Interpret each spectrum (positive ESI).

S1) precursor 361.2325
361.233 | 100 C17H33N2O6+ (precursor)
84.081 | 80 C5H10N+
130.086 | 67 C6H12NO2+
301.211 | 45 C15H29N2O4+ loss of C2H4O2
172.133 | 20 C9H18NO2+
232.155 | 9
139.823 | 6
171.814 | 5
83.954 | 5
70.960 | 5
53.917 | 4
Annotation: Likely formula C17H32N2O6 ([M+H]+, ion C17H33N2O6+). Class: Carboxylic acids and derivatives. (p = 0.94). Eluted at 1.7 min.

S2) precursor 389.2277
84.081 | 100 C5H10N+
128.070 | 64 C6H10NO2+
203.102 | 49 C8H15N2O4+
130.086 | 47 C6H12NO2+
389.227 | 31 C18H33N2O7+ (precursor)
142.086 | 25 C7H12NO2+
98.096 | 24 C6H12N+
82.065 | 13 C5H8N+
186.076 | 6 C8H12NO4+
70.065 | 4 C4H8N+
147.114 | 4 C6H15N2O2+
217.848 | 4
343.228 | 4
250.061 | 3
Annotation: Likely formula C18H32N2O7 ([M+H]+, ion C18H33N2O7+). Class: Carboxylic acids and derivatives. (p = 0.95). Eluted at 1.8 min.

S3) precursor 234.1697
174.148 | 100 C9H20NO2+ loss of C2H4O2
156.139 | 75 C9H18NO+ loss of C2H6O3
234.170 | 58 C11H24NO4+ (precursor)
216.160 | 24
132.066 | 12 C5H10NO3+
104.071 | 11 C4H10NO2+
62.060 | 8 C2H8NO+
134.097 | 8 C9H12N+
Annotation: Likely formula C11H23NO4 ([M+H]+, ion C11H24NO4+). (p = 0.99). Eluted at 1.9 min.
Candidates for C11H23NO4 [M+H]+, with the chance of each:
- CCCCCC(O)C(CC(=O)O)NCCO (in silico) (10%)
- not listed (90%)

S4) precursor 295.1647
295.164 | 100 C15H23N2O4+ (precursor)
120.044 | 49 C7H6NO+
136.076 | 41 C8H10NO+
84.081 | 30 C5H10N+
195.113 | 14 C10H15N2O2+
115.951 | 7
256.939 | 7
164.165 | 6
88.871 | 6
Annotation: Ion formula C15H23N2O4+; adduct and structure open. (p = 0.98). Eluted at 1.9 min.
Candidates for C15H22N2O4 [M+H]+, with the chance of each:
- 2-(6-aminohexanoylamino)-3-(4-hydroxyphenyl)propanoic acid, NCCCCCC(=O)NC(Cc1ccc(O)cc1)C(=O)O (13%)
- not listed (87%)

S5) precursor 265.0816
247.071 | 100 C12H11N2O4+ loss of H2O
265.082 | 63 C12H13N2O5+ (precursor)
221.055 | 61 C10H9N2O4+ loss of C2H4O
72.081 | 33
177.066 | 30 C9H9N2O2+ loss of C3H4O3
248.128 | 22
122.071 | 11
100.075 | 8
216.035 | 8
166.086 | 8 C9H12NO2+ loss of C3HNO3
120.081 | 8 C8H10N+
177.053 | 7
85.096 | 6
Annotation: Best ion formula, uncertain: C12H13N2O5+. (p = 0.64). Eluted at 2.0 min.

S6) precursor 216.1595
198.149 | 100 C11H20NO2+ loss of H2O
216.160 | 94 C11H22NO3+ (precursor)
180.138 | 72 C11H18NO+ loss of 2 H2O
121.101 | 11 C9H13+ loss of C2H9NO3
135.116 | 10 C10H15+ loss of CH7NO3
157.025 | 10
84.081 | 10 C5H10N+
70.066 | 9 C4H8N+
162.128 | 7 C11H16N+ loss of 3 H2O
163.112 | 7 C11H15O+ loss of 2 H2O + NH3
98.060 | 7 C5H8NO+
85.065 | 6 C5H9O+
84.045 | 6 C4H6NO+
118.998 | 5
Annotation: Likely formula C11H21NO3 ([M+H]+, ion C11H22NO3+). (p = 0.90). Eluted at 2.1 min.

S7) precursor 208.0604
162.055 | 100 C9H8NO2+ loss of CH2O2
149.060 | 14 C9H9O2+ loss of CHNO2
208.061 | 3 C10H10NO4+ (precursor)
163.058 | 3
90.878 | 2
65.991 | 2
Annotation: Likely formula C10H9NO4 ([M+H]+, ion C10H10NO4+). (p = 0.91). Eluted at 2.1 min.

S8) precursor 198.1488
198.148 | 100 C11H20NO2+ (precursor)
180.138 | 35 C11H18NO+ loss of H2O
74.097 | 28 C4H12N+
174.985 | 9
100.075 | 8 C5H10NO+ loss of C6H10O
135.116 | 6 C10H15+ loss of CH5NO2
96.080 | 6 C6H10N+
Annotation: Ion formula C11H20NO2+; adduct and structure open. (p = 0.99). Eluted at 2.1 min.

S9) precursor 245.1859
86.096 | 100 C5H12N+
228.160 | 41 C12H22NO3+ loss of NH3
84.081 | 19 C5H10N+
210.149 | 6 C12H20NO2+ loss of H2O + NH3
210.797 | 4
Annotation: Likely formula C12H24N2O3 ([M+H]+, ion C12H25N2O3+). Class: Carboxylic acids and derivatives. (p = 0.87). Eluted at 2.1 min.

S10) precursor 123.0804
123.080 | 100 C8H11O+ (precursor)
95.085 | 30 C7H11+ loss of CO
67.055 | 21 C5H7+ loss of C3H4O
81.070 | 20 C6H9+ loss of C2H2O
72.937 | 16
79.054 | 14 C6H7+ loss of C2H4O
95.049 | 11 C6H7O+ loss of C2H4
90.948 | 10
97.008 | 8
105.070 | 7 C8H9+ loss of H2O
100.024 | 6
93.070 | 5 C7H9+ loss of CH2O
80.050 | 3
81.045 | 2
Annotation: Ion formula C8H11O+; adduct and structure open. (p = 1.00). Eluted at 2.1 min.

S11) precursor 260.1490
196.133 | 100 C11H18NO2+ loss of CH2O2 + H2O
214.143 | 89 C11H20NO3+ loss of CH2O2
74.024 | 50 C2H4NO2+
187.133 | 30 C10H19O3+ loss of C2H3NO2
123.117 | 22 C9H15+
72.081 | 14 C4H10N+
133.101 | 12 C10H13+
260.149 | 10 C12H22NO5+ (precursor)
146.044 | 10 C5H8NO4+
189.112 | 9 C9H17O4+ loss of C3H5NO
97.101 | 7 C7H13+
224.128 | 7 C12H18NO3+ loss of 2 H2O
70.029 | 7 C3H4NO+
120.896 | 6
Annotation: Likely formula C12H21NO5 ([M+H]+, ion C12H22NO5+). (p = 0.97). Eluted at 2.2 min.

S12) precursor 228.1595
228.159 | 100 C12H22NO3+ (precursor)
210.149 | 55 C12H20NO2+ loss of H2O
97.065 | 21 C6H9O+
211.132 | 21 C12H19O3+ loss of NH3
182.118 | 8
70.065 | 6 C4H8N+
211.152 | 6
116.071 | 6 C5H10NO2+
193.123 | 5
74.996 | 5
98.060 | 4 C5H8NO+
94.998 | 4
141.928 | 4
84.081 | 4 C5H10N+
Annotation: Ion formula C12H22NO3+; adduct and structure open. (p = 0.94). Eluted at 2.2 min.

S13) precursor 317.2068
84.081 | 100 C5H10N+
317.207 | 64 C15H29N2O5+ (precursor)
129.102 | 59 C6H13N2O+
300.122 | 31
281.185 | 25 C15H25N2O3+ loss of 2 H2O
130.086 | 23 C6H12NO2+
147.112 | 19 C6H15N2O2+
132.029 | 11 C4H6NO4+
254.138 | 11 C13H20NO4+ loss of C2H9NO
152.070 | 10 C8H10NO2+
125.096 | 7 C8H13O+
97.101 | 6 C7H13+
285.222 | 6
207.178 | 5
Annotation: Likely formula C15H28N2O5 ([M+H]+, ion C15H29N2O5+). Class: Carboxylic acids and derivatives. (p = 0.97). Eluted at 2.2 min.
Candidates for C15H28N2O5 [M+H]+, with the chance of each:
- 9-[[(1S)-5-amino-1-carboxypentyl]amino]-9-oxononanoic acid, NCCCCC(NC(=O)CCCCCCCC(=O)O)C(=O)O (in silico) (17%)
- 9-[[(5S)-5-amino-5-carboxypentyl]amino]-9-oxononanoic acid, NC(CCCCNC(=O)CCCCCCCC(=O)O)C(=O)O (11%)
- not listed (72%)

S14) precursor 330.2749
242.175 | 100 C13H24NO3+ loss of C4H12N2
330.275 | 66 C17H36N3O3+ (precursor)
72.081 | 57 C4H10N+
313.248 | 34 C17H33N2O3+ loss of NH3
259.201 | 18 C13H27N2O3+ loss of C4H9N
190.050 | 15
203.127 | 5
84.081 | 3
154.127 | 3
184.986 | 3
244.830 | 3
139.111 | 3
91.913 | 3
83.047 | 3
Annotation: Likely formula C17H35N3O3 ([M+H]+, ion C17H36N3O3+). (p = 0.95). Eluted at 2.2 min.
Candidates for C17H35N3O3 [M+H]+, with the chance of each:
- NCCCCNCCCNC(=O)CCCCCCCCC(=O)O (in silico) (14%)
- NCCCNCCCCNC(=O)CCCCCCCCC(=O)O (in silico) (7%)
- not listed (79%)

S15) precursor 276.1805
216.159 | 100 C11H22NO3+ loss of C2H4O2
276.181 | 39 C13H26NO5+ (precursor)
198.149 | 13 C11H20NO2+ loss of C2H6O3
217.163 | 3
72.044 | 3
84.081 | 2
Annotation: Likely formula C13H25NO5 ([M+H]+, ion C13H26NO5+). (p = 0.96). Eluted at 2.2 min.

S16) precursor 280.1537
280.154 | 100 C15H22NO4+ (precursor)
262.144 | 100 C15H20NO3+ loss of H2O
84.081 | 9 C5H10N+
114.091 | 7 C6H12NO+
262.170 | 7
147.092 | 6
253.025 | 5
234.149 | 5 C14H20NO2+ loss of CH2O2
197.949 | 5
Annotation: Ion formula C15H22NO4+; adduct and structure open. (p = 0.99). Eluted at 2.2 min.

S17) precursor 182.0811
182.081 | 100 C9H12NO3+ (precursor)
164.070 | 45 C9H10NO2+ loss of H2O
136.076 | 32 C8H10NO+ loss of CH2O2
122.060 | 11 C7H8NO+ loss of C2H4O2
140.070 | 9 C7H10NO2+ loss of C2H2O
121.100 | 6
176.211 | 6
126.091 | 5 C7H12NO+ loss of C2O2
81.070 | 5 C6H9+
91.055 | 5 C7H7+ loss of C2H5NO3
Annotation: Likely formula C9H11NO3 ([M+H]+, ion C9H12NO3+). (p = 0.92). Eluted at 2.2 min.

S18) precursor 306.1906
306.190 | 100 C14H28NO6+ (precursor)
246.169 | 96 C12H24NO4+ loss of C2H4O2
228.159 | 77 C12H22NO3+ loss of C2H6O3
252.160 | 39 C14H22NO3+ loss of 3 H2O
210.149 | 33 C12H20NO2+ loss of C2H8O4
132.065 | 22 C5H10NO3+
62.060 | 16 C2H8NO+
270.169 | 16 C14H24NO4+ loss of 2 H2O
288.180 | 6 C14H26NO5+ loss of H2O
72.044 | 5 C3H6NO+
70.065 | 5 C4H8N+
84.081 | 4
72.081 | 3
Annotation: Likely formula C14H27NO6 ([M+H]+, ion C14H28NO6+). (p = 0.99). Eluted at 2.2 min.

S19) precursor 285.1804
285.180 | 100 C14H25N2O4+ (precursor)
101.060 | 14 C5H9O2+
168.102 | 12 C9H14NO2+
70.065 | 5 C4H8N+
84.081 | 4 C5H10N+
213.159 | 3 C11H21N2O2+ loss of C3H4O2
55.055 | 3 C4H7+
108.081 | 3 C7H10N+
Annotation: Best ion formula, uncertain: C14H25N2O4+. (p = 0.58). Eluted at 2.3 min.
Candidates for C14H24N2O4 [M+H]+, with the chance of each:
- O=C(O)CCCCN=CCCC=NCCCCC(=O)O (in silico) (13%)
- not listed (87%)

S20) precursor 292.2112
292.211 | 100 C14H30NO5+ (precursor)
274.201 | 74 C14H28NO4+ loss of H2O
118.086 | 26 C5H12NO2+
256.191 | 24 C14H26NO3+ loss of 2 H2O
195.137 | 14 C12H19O2+ loss of C2H11NO3
62.060 | 14 C2H8NO+
244.190 | 13 C13H26NO3+ loss of CH4O2
213.148 | 6 C12H21O3+ loss of C2H9NO2
97.065 | 5 C6H9O+
84.081 | 5 C5H10N+
275.205 | 5
95.085 | 4 C7H11+
88.076 | 4 C4H10NO+
177.128 | 4 C12H17O+
Annotation: Likely formula C14H29NO5 ([M+H]+, ion C14H30NO5+). (p = 0.87). Eluted at 2.3 min.

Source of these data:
Sample origin: Mus musculus
Mass spectrometer: Q Exactive
Preparation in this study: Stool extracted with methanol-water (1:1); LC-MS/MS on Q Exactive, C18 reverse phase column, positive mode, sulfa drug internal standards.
Material: stool
Latitude and longitude as deposited: 42.06 N, 87.67 W
Sleep: ad libitum
Method: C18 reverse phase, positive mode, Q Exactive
Strain: C57BL/6N
Extract: methanol-water (1:1)
Treatment: MV
Time: post stress
Project: ONR Primary - Stool
